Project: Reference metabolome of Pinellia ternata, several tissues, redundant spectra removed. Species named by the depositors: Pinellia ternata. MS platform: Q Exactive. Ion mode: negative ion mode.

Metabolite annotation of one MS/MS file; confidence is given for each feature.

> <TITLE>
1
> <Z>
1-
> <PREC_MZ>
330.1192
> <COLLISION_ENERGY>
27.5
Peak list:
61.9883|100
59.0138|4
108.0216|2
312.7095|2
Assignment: Ion formula C14H20NO8-; adduct and structure open.

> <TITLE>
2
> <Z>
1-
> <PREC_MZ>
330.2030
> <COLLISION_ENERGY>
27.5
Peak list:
330.2027|100 <C15H28N3O5- (precursor)>
74.0247|78 <C2H4NO2->
300.1930|70 <C14H26N3O4- loss of CH2O>
129.1034|38 <C6H13N2O->
268.2029|33 <C14H26N3O2- loss of CH2O3>
104.0354|32 <C3H6NO3->
155.1191|32 <C8H15N2O- loss of C7H13NO4>
225.1606|32 <C12H21N2O2- loss of C3H7NO3>
256.2032|29 <C13H26N3O2- loss of C2H2O3>
143.1188|25 <C7H15N2O- loss of C8H13NO4>
Assignment: Ion C15H28N3O5-, likely [M-H]- of C15H29N3O5; structure open.

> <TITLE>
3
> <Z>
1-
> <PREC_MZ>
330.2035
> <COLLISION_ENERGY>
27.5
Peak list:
330.2024|100 <C15H28N3O5- (precursor)>
74.0248|81 <C2H4NO2->
300.1928|70 <C14H26N3O4- loss of CH2O>
200.1404|42 <C9H18N3O2- loss of C6H10O3>
129.1035|41 <C6H13N2O->
155.1191|36 <C8H15N2O- loss of C7H13NO4>
104.0354|34 <C3H6NO3->
225.1612|32 <C12H21N2O2- loss of C3H7NO3>
143.1190|30 <C7H15N2O- loss of C8H13NO4>
268.2030|29 <C14H26N3O2- loss of CH2O3>
Assignment: Ion C15H28N3O5-, likely [M-H]- of C15H29N3O5; structure open.

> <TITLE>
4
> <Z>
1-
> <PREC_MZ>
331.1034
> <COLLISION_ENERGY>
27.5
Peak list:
153.0194|100 <C7H5O4- loss of C7H14O5>
168.0428|53 <C8H8O4-•>
167.0350|13 <C8H7O4- loss of C6H12O5>
169.0505|11 <C8H9O4- loss of C6H10O5>
137.9960|8
110.0010|7
125.0244|7 <C6H5O3->
331.1035|5 <C14H19O9- (precursor)>
154.0261|4
152.0116|3
Assignment: Ion formula C14H19O9-; adduct and structure open. Likely class: Organooxygen compounds.

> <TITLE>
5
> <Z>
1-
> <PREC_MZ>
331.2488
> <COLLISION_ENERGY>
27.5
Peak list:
331.2487|100 <C18H35O5- (precursor)>
157.0871|18 <C8H13O3- loss of C10H22O2>
187.0975|9 <C9H15O4- loss of C9H20O>
313.2369|7
111.0816|4 <C7H11O->
141.0921|3 <C8H13O2- loss of C10H22O3>
171.1392|3 <C10H19O2- loss of C8H16O3>
288.1603|3
59.0136|3 <C2H3O2->
113.0972|3 <C7H13O->
Assignment: Ion C18H35O5-, likely [M-H]- of C18H36O5; structure open. Likely class: Fatty Acyls.
Chance of each structure for C18H36O5 [M-H]-: 0.11 CCCCCCCCC(O)C(O)C(O)CCCCCCC(=O)O (in silico); 0.89 none of these

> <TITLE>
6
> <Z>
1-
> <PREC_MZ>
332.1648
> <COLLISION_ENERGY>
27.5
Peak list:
332.1646|100 <C14H26N3O4S- (precursor)>
148.0438|40 <C5H10NO2S- loss of C9H16N2O2>
114.0561|15 <C5H8NO2->
183.1140|15 <C9H15N2O2- loss of C5H11NO2S>
288.1745|14 <C13H26N3O2S- loss of CO2>
240.1717|11 <C12H22N3O2- loss of C2H4O2S>
87.0564|11 <C3H7N2O->
155.1189|8 <C8H15N2O- loss of C6H11NO3S>
169.1346|7 <C9H17N2O- loss of C5H9NO3S>
97.0407|6 <C4H5N2O->
Assignment: Ion formula C14H26N3O4S-; adduct and structure open.

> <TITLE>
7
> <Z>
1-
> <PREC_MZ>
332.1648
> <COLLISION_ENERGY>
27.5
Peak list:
332.1648|100 <C14H26N3O4S- (precursor)>
148.0438|44 <C5H10NO2S- loss of C9H16N2O2>
183.1141|15 <C9H15N2O2- loss of C5H11NO2S>
288.1754|14 <C13H26N3O2S- loss of CO2>
240.1722|9 <C12H22N3O2- loss of C2H4O2S>
87.0564|7 <C3H7N2O->
155.1193|7 <C8H15N2O- loss of C6H11NO3S>
153.1031|6 <C8H13N2O- loss of C6H13NO3S>
284.1610|5 <C13H22N3O4- loss of CH4S>
169.1347|4 <C9H17N2O- loss of C5H9NO3S>
Assignment: Ion formula C14H26N3O4S-; adduct and structure open.

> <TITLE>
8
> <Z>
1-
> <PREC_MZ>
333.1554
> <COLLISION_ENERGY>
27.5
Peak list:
155.1078|100 <C9H15O2- loss of C6H10O6>
291.1449|79 <C13H23O7- loss of C2H2O>
59.0138|45 <C2H3O2->
217.1079|39 <C10H17O5- loss of C5H8O3>
333.1555|36 <C15H25O8- (precursor)>
171.1027|28 <C9H15O3- loss of C6H10O5>
273.1341|20 <C13H21O6- loss of C2H4O2>
199.0975|19 <C10H15O4- loss of C5H10O4>
137.0971|11 <C9H13O- loss of C6H12O7>
186.1248|7
Assignment: Ion formula C15H25O8-; adduct and structure open.
